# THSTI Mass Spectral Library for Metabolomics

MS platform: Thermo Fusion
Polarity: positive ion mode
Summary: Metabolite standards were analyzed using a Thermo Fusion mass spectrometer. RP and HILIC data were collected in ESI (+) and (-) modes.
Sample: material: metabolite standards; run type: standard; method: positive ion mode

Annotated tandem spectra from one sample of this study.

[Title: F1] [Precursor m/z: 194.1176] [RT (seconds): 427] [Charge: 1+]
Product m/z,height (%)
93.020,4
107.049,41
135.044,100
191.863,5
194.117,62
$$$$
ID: Ion formula C11H16NO2+; adduct and structure open.
Peaks:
107.049 C7H7O+ loss of C4H9NO
135.044 C8H7O2+ loss of C3H9N
194.117 precursor

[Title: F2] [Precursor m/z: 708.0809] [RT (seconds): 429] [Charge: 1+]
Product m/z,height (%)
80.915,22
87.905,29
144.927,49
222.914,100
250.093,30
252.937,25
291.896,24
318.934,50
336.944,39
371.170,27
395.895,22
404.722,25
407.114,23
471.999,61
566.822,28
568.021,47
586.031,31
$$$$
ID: No confident match or formula.

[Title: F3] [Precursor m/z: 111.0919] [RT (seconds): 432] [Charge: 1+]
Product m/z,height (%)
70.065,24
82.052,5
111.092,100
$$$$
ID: Ion formula C6H11N2+; adduct and structure open.
Peaks:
70.065 C4H8N+ loss of C2H3N
111.092 precursor

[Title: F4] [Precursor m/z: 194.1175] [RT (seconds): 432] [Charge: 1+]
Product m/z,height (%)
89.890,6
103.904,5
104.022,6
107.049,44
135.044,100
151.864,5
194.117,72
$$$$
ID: Ion formula C11H16NO2+; adduct and structure open.
Peaks:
107.049 C7H7O+ loss of C4H9NO
135.044 C8H7O2+ loss of C3H9N
194.117 precursor

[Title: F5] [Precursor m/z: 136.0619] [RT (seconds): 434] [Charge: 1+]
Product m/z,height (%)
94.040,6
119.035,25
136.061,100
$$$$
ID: Ion formula C5H6N5+; adduct and structure open.
Peaks:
94.040 C4H4N3+ loss of CH2N2
119.035 C5H3N4+ loss of NH3
136.061 precursor
